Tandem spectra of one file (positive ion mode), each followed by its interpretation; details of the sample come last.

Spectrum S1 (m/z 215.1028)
72.0812 999 C4H10N+
215.1029 668 C9H15N2O4+ (precursor)
179.0819 480 C9H11N2O2+ loss of 2 H2O
197.0928 437 C9H13N2O3+ loss of H2O
129.1026 398 C6H13N2O+ loss of C3H2O3
84.0810 393 C5H10N+
116.0709 348 C5H10NO2+ loss of C4H5NO2
161.0712 261 C9H9N2O+ loss of 3 H2O
137.0715 247 C7H9N2O+ loss of C2H6O3
70.0655 238 C4H8N+
84.9599 212
130.0867 164 C6H12NO2+ loss of C3H3NO2
157.0497 146 C7H9O4+ loss of C2H6N2
133.0765 124 C8H9N2+ loss of CH6O4
144.0660 122 C6H10NO3+ loss of C3H5NO
147.1132 122
74.0605 112 C3H8NO+
152.0710 102 C8H10NO2+ loss of CH5NO2
86.0966 102 C5H12N+
151.0870 87 C8H11N2O+ loss of CH2O2 + H2O
206.0705 76
84.0446 63 C4H6NO+
What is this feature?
Ion C9H15N2O4+, likely [M+H]+ of C9H14N2O4; structure open. Class: Carboxylic acids and derivatives. (p = 0.81). Retention time: 20 s.

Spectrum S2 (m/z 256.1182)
256.1182 999 C12H18NO5+ (precursor)
210.1129 415 C11H16NO3+ loss of CH2O2
192.1024 148 C11H14NO2+ loss of CH2O2 + H2O
126.0553 94 C6H8NO2+
211.1163 52
195.1136 39
85.0650 35 C5H9O+
238.1185 32
84.0810 31 C5H10N+
89.0600 30 C4H9O2+
238.0712 26
192.0660 20 C10H10NO3+ loss of C2H8O2
70.0654 16
193.1058 16
133.0862 14
86.0967 14
120.0811 13
194.9441 12
239.1031 12
72.0811 12
237.1237 12
57.0704 12
What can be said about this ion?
Ion C12H18NO5+, likely [M+H]+ of C12H17NO5; structure open. Class: Carboxylic acids and derivatives. (p = 0.89). Retention time: 31 s.

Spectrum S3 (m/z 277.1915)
277.1915 999 C16H25N2O2+ (precursor)
148.1125 702 C10H14N+
84.0810 588 C5H10N+
130.0866 180 C6H12NO2+
232.1702 150 C15H22NO+ loss of CH3NO
242.0669 142
86.0968 110 C5H12N+
149.0238 102
260.0774 82
253.8813 78
149.1161 76
72.0812 57 C4H10N+
213.9234 53
196.0616 51
219.0570 49
172.0980 40
159.1174 38 C12H15+
70.0656 36 C4H8N+
111.0447 36 C6H7O2+
105.0299 36
80.9481 33
58.9075 31
Identity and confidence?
Ion formula C16H25N2O2+; adduct and structure open. (p = 0.99). Retention time: 33 s.

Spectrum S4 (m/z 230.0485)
184.0432 999 C8H10NO2S+ loss of CH2O2
230.0484 914 C9H12NO4S+ (precursor)
86.0966 767
70.0655 620 C4H8N+
126.0553 272 C6H8NO2+
115.0216 120 C5H7OS+
129.1027 105
130.0867 95 C6H12NO2+ loss of C3O2S
156.0482 84 C7H10NOS+ loss of C2H2O3
72.0811 80
84.0809 75 C5H10N+
140.0713 71 C7H10NO2+ loss of C2H2O2S
58.9955 69 C2H3S+
185.0465 69
185.0929 59
186.1129 52
166.0322 51 C8H8NOS+ loss of CH2O2 + H2O
84.9599 51
100.0215 51 C4H6NS+
210.9216 48
192.9114 44
185.1653 42
What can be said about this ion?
Ion C9H12NO4S+, likely [M+H]+ of C9H11NO4S; structure open. Class: Carboxylic acids and derivatives. (p = 0.78). Retention time: 37 s.
Ranked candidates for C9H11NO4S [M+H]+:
- CC1=C(C)C(=O)N(C(CS)C(=O)O)C1=O (in silico) 0.07
- CC1=C(O)C(=O)C2(C)SCC(C(=O)O)N12 0.05
- none of these 0.88

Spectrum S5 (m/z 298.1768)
280.1660 999 C14H22N3O3+ loss of H2O
298.1768 480 C14H24N3O4+ (precursor)
87.0442 303 C4H7O2+
142.0978 259 C6H12N3O+
124.0874 194 C6H10N3+
89.0598 190
81.0449 182 C4H5N2+
125.0714 180 C6H9N2O+
107.0603 164 C6H7N2+
116.0713 126 C5H10NO2+
262.1555 124 C14H20N3O2+ loss of 2 H2O
281.1688 109
265.1435 91
83.0858 85 C6H11+
95.0855 81 C7H11+
133.0860 81
71.0860 79 C5H11+
58.9961 77
84.0808 74 C5H10N+
73.0286 73 C3H5O2+
69.0337 69 C4H5O+
52.0720 55
Identity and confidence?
Ion C14H24N3O4+, likely [M+H]+ of C14H23N3O4; structure open. Class: Fatty Acyls. (p = 0.90). Retention time: 45 s.
Ranked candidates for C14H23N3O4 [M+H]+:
- O=C(O)CCCCCCC(=O)NC(CO)Cc1cnc[nH]1 (in silico) 0.20
- none of these 0.80

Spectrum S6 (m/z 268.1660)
95.0605 999 C5H7N2+
268.1657 735 C13H22N3O3+ (precursor)
112.0870 331 C5H10N3+
250.1554 150 C13H20N3O2+ loss of H2O
251.1281 90
80.9481 75
120.0809 69 C8H10N+
165.9947 67
231.1683 61
58.8963 58
81.0702 53 C6H9+
56.0285 48
What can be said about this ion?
Ion C13H22N3O3+, likely [M+H]+ of C13H21N3O3; structure open. Class: Fatty Acyls. (p = 0.96). Retention time: 73 s.
Ranked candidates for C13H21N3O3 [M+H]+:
- O=C(O)CCCCCCC(=O)NCCc1cnc[nH]1 (in silico) 0.18
- none of these 0.82

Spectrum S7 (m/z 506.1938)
315.1342 999 C17H19N2O4+
269.1285 445 C16H17N2O2+
119.0730 316 C8H9N+•
316.1385 219
136.0763 214 C8H10NO+
254.1183 214 C16H16NO2+
252.1026 100 C16H14NO2+
70.0656 67 C4H8N+
298.1082 65 C17H16NO4+
72.0811 64 C4H10N+
256.0980 63 C15H14NO3+
358.7547 63
110.8488 62
60.9776 46
51.0461 42
Which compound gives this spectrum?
Ion C27H28N3O7+, likely [M+H]+ of C27H27N3O7; structure open. Class: Carboxylic acids and derivatives. (p = 0.94). Retention time: 145 s.

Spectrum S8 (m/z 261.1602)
202.0869 999 C12H12NO2+ loss of C3H9N
160.0759 629 C10H10NO+
60.0813 337 C3H10N+
203.0902 157
161.0793 78
261.1607 39 C15H21N2O2+ (precursor)
170.0604 30
91.8885 23
What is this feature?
Ion formula C15H21N2O2+; adduct and structure open. Class: Carboxylic acids and derivatives. (p = 1.00). Retention time: 150 s.

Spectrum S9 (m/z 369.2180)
162.0915 999 C10H12NO+
231.1495 690 C14H19N2O+
70.0655 117 C4H8N+
163.0950 108
232.1530 90
84.0810 87 C5H10N+
369.2173 71 C22H29N2O3+ (precursor)
105.0337 60 C7H5O+
177.0550 50 C10H9O3+
110.0716 43
237.7965 39
86.0965 37
127.0871 33
84.9961 32
155.1270 31
79.9354 31
77.8714 28
What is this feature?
Ion C22H29N2O3+, likely [M+H]+ of C22H28N2O3; structure open. (p = 0.95). Retention time: 156 s.

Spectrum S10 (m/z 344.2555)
86.0966 999 C5H12N+
72.0811 359 C4H10N+
185.1652 344 C10H21N2O+
199.1809 234 C11H23N2O+
213.1600 150 C11H21N2O2+
89.0599 144
204.0634 127
327.0984 108
227.1755 99 C12H23N2O2+
133.0864 91
87.1000 88
186.1687 69
314.3764 48
327.1990 46
70.0656 42 C4H8N+
245.1868 41 C12H25N2O3+ loss of C5H9NO
100.0140 36
54.0542 34
52.9383 32
Identity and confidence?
Ion C17H34N3O4+, likely [M+H]+ of C17H33N3O4; structure open. Class: Polypeptides. (p = 0.93). Retention time: 161 s.

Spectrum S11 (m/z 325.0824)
325.0822 999 C17H13N2O5+ (precursor)
279.0765 796 C16H11N2O3+ loss of CH2O2
297.0873 336 C16H13N2O4+ loss of CO
280.0806 172
222.0790 96 C14H10N2O+•
164.0708 85
70.0655 83
298.0908 80
291.1605 66
303.2811 65
96.9478 61
197.9639 61
50.0610 52
86.0966 50
66.9133 47
69.9144 47
Which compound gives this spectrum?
Ion formula C17H13N2O5+; adduct and structure open. (p = 0.91). Retention time: 172 s.

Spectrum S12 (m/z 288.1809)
270.1703 999 C14H24NO4+ loss of H2O
90.9767 513
252.1598 396 C14H22NO3+ loss of 2 H2O
191.1070 268 C12H15O2+ loss of C2H11NO3
227.1280 250 C12H19O4+ loss of C2H7NO
163.1120 180 C11H15O+
111.0443 151 C6H7O2+
271.1738 142
181.1225 128 C11H17O2+
220.9350 120
209.1178 119 C12H17O3+ loss of C2H9NO2
62.0606 109 C2H8NO+
99.0442 81 C5H7O2+
192.1103 70
153.1274 68 C10H17O+
173.0966 66 C12H13O+
123.0808 64 C8H11O+
125.0605 51 C7H9O2+
272.0915 50
121.1015 46 C9H13+
81.0701 43 C6H9+
126.0706 43
What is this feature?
Ion C14H26NO5+, likely [M+H]+ of C14H25NO5; structure open. (p = 0.92). Retention time: 172 s.
Ranked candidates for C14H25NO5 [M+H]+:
- O=C(O)CCCCCCCC(=O)CCC(=O)NCCO 0.11
- none of these 0.89

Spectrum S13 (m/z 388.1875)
70.0655 999 C4H8N+
388.1873 371 C20H26N3O5+ (precursor)
112.0872 251 C5H10N3+
133.0652 50 C9H9O+
191.0708 49 C11H11O3+
71.0689 35
Best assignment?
Formula C20H25N3O5 ([M+H]+), rings plus double bonds: 10. No structure assigned. Retention time: 180 s.

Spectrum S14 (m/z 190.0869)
130.0655 999 C9H8N+ loss of C2H4O2
144.0811 656 C10H10N+ loss of CH2O2
128.0196 613
172.0761 329 C11H10NO+ loss of H2O
119.0497 295 C8H7O+ loss of C3H5NO
118.0654 178 C8H8N+ loss of C3H4O2
190.0869 147 C11H12NO2+ (precursor)
131.0689 101
162.0552 100 C9H8NO2+ loss of C2H4
73.0288 84 C3H5O2+
146.0300 82
149.0236 81
167.9774 80
172.0974 74
100.0759 70
145.0847 66
101.0599 64 C5H9O2+ loss of C6H3N
146.0603 64 C9H8NO+ loss of C2H4O
83.0830 57
145.1013 57
148.0186 55
121.8582 53
Best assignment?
Ion formula C11H12NO2+; adduct and structure open. (p = 0.96). Retention time: 187 s.

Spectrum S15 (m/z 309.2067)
85.0286 999 C4H5O2+
93.0701 339 C7H9+
81.0701 179 C6H9+
107.0857 156 C8H11+
99.0806 145 C6H11O+
291.1957 134 C18H27O3+ loss of H2O
131.0860 129 C10H11+
79.0545 105 C6H7+
91.8878 104
273.1854 96 C18H25O2+ loss of 2 H2O
119.0858 93 C9H11+
161.0962 90 C11H13O+
57.0341 90 C3H5O+
127.0758 86 C7H11O2+
91.8905 85
247.1335 85 C15H19O3+ loss of C3H10O
193.8740 84
133.1016 84 C10H13+
220.9039 82
291.0682 81
67.0547 79 C5H7+
96.0419 78
Annotation?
Ion formula probably C18H29O4+. (p = 0.90). Retention time: 191 s.

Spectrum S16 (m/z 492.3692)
474.3583 999 C29H48NO4+ loss of H2O
128.0710 428 C6H10NO2+
475.3618 340
100.0758 45 C5H10NO+
140.1077 44 C8H14NO+
476.3642 36
81.0338 31
184.0740 31
299.2368 30
161.1328 24
474.3234 24
281.2273 22
Identity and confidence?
Ion C29H50NO5+, likely [M+H]+ of C29H49NO5; structure open. Class: Steroids and steroid derivatives. (p = 0.91). Retention time: 192 s.

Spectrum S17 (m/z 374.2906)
62.0605 999 C2H8NO+
374.2908 198 C20H40NO5+ (precursor)
256.1902 186
189.1128 123 C9H17O4+
71.0858 113 C5H11+
97.1013 107 C7H13+
170.0605 92
125.0964 89 C8H13O+
99.0806 84 C6H11O+
107.0856 76 C8H11+
356.2796 71 C20H38NO4+ loss of H2O
156.0767 59
95.0855 57 C7H11+
332.8118 52
81.0702 49 C6H9+
125.9980 45
109.1018 44 C8H13+
70.0154 44
150.0325 42
115.1179 41
178.9126 41
138.9235 40
Which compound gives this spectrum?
Ion C20H40NO5+, likely [M+H]+ of C20H39NO5; structure open. (p = 0.88). Retention time: 197 s.

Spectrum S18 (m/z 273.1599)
273.1600 999 C16H21N2O2+ (precursor)
210.1281 954 C15H16N+ loss of CH5NO2
84.0810 774 C5H10N+
144.0811 515 C10H10N+
130.0868 229 C6H12NO2+
228.1386 223 C15H18NO+ loss of CH3NO
90.9767 177
211.1319 177
91.8887 78
246.9443 67
119.0857 55 C9H11+
123.0807 55 C8H11O+
193.8760 54
97.0647 51 C6H9O+
121.0654 49 C8H9O+
80.9482 45
144.8251 45
95.0857 44 C7H11+
65.8850 37
Identity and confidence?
Ion C16H21N2O2+, likely [M+H]+ of C16H20N2O2; structure open. Class: Carboxylic acids and derivatives. (p = 0.93). Retention time: 198 s.

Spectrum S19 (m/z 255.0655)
255.0654 999 C15H11O4+ (precursor)
167.0858 975 C13H11+ loss of C2O4
123.0443 91 C7H7O2+
168.0891 50
163.0391 40 C9H7O3+ loss of C6H4O
199.0760 38
137.0238 32
227.0704 22
Identity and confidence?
Ion formula C15H11O4+; adduct and structure open. (p = 1.00). Retention time: 200 s.

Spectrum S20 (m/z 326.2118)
326.2119 999 C21H28NO2+ (precursor)
105.0701 862 C8H9+
106.0734 71
89.0598 36
109.0649 32
95.0855 28
103.0546 26
127.0331 25
79.0545 23
123.0807 22
291.1953 22
71.0858 20
Best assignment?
Ion formula probably C21H28NO2+. (p = 0.68). Retention time: 201 s.

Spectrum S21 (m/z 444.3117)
271.2058 999 C19H27O+
156.1023 542 C8H14NO2+
426.3013 501 C27H40NO3+ loss of H2O
428.3170 354
161.1326 336 C12H17+
84.0810 173 C5H10N+
272.2092 165
130.0866 160 C6H12NO2+
273.2219 132 C19H29O+
427.3035 108
390.1167 78
95.0858 78 C7H11+
286.8637 75
137.0962 73 C9H13O+
85.0287 72 C4H5O2+
274.0341 69
70.0203 66
108.1235 62
107.8526 57
Which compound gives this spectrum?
Ion formula C27H42NO4+; adduct and structure open. Class: Steroids and steroid derivatives. (p = 0.95). Retention time: 219 s.

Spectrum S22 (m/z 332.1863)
133.0652 999 C9H9O+
147.0809 948 C10H11O+
149.0600 561 C9H9O2+
121.0652 381 C8H9O+
107.0494 143 C7H7O+
279.1385 107 C19H19O2+ loss of 2 H2O + NH3
159.0807 97 C11H11O+
297.1489 93 C19H21O3+ loss of H2O + NH3
134.0685 81
151.0758 80 C9H11O2+
148.0841 75
97.0649 62 C6H9O+
150.0634 53
121.1014 51 C9H13+
177.0912 51 C11H13O2+
111.0805 44 C7H11O+
95.0856 44 C7H11+
93.0699 40 C7H9+
280.1411 39
248.3108 35
122.0687 34
110.8569 32
Annotation?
Ion C19H26NO4+, likely [M+NH4]+ of C19H22O4; structure open. Class: Diarylheptanoids. (p = 1.00). Retention time: 223 s.

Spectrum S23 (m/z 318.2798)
318.2794 999 C21H36NO+ (precursor)
91.0543 460 C7H7+
226.2169 266 C14H28NO+ loss of C7H8
58.0656 206 C3H8N+
227.2201 63
91.8893 44
92.0576 38
249.1849 30
95.0856 23 C7H11+
150.0917 19 C9H12NO+
97.0649 19 C6H9O+
93.1215 18
109.1011 17
81.0701 17
121.1013 16
287.6991 15
275.7240 15
101.0350 14
274.7928 14
163.0873 14
141.0912 14
128.9808 14
Which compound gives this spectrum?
Ion C21H36NO+, likely [M]+ of C21H36NO; structure open. Class: Benzene and substituted derivatives. (p = 0.92). Retention time: 233 s.
Ranked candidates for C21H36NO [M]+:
- CC(=O)CCCCCCCCCC[N+](C)(C)Cc1ccccc1 (in silico) 0.23
- none of these 0.77

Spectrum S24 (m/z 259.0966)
149.0600 999 C9H9O2+
121.0651 433 C8H9O+
165.0551 174 C9H9O3+ loss of C6H6O
150.0633 99
137.0603 91 C8H9O2+
121.1016 66
122.0682 59
213.0913 57 C14H13O2+ loss of CH2O2
72.0811 50
107.0856 47 C8H11+
173.9118 47
Identity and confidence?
Ion formula C15H15O4+; adduct and structure open. Class: Stilbenes. (p = 1.00). Retention time: 238 s.

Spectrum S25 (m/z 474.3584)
414.3371 999 C27H44NO2+ loss of C2H4O2
273.2216 844 C19H29O+
474.3573 298 C29H48NO4+ (precursor)
415.3407 286
149.0964 284 C10H13O+
161.1328 269 C12H17+
255.2109 233 C19H27+
385.3101 199 C26H41O2+ loss of C3H7NO2
274.2250 118
84.0810 109 C5H10N+
140.1075 79 C8H14NO+
163.1121 78 C11H15O+
147.1173 76 C11H15+
121.1015 76 C9H13+
124.1125 69 C8H14N+
159.1166 63 C12H15+
70.0655 58 C4H8N+
131.0860 55 C10H11+
91.8884 51
107.0859 50 C8H11+
162.8346 38
416.3458 36
Best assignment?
Ion formula C29H48NO4+; adduct and structure open. Class: Steroids and steroid derivatives. (p = 0.99). Retention time: 242 s.

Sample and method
Species: Homo sapiens
MS platform: Q Exactive
Preparation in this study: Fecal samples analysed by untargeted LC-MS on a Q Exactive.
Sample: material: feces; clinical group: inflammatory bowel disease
Data set: IBD Stool Samples Metabolomics
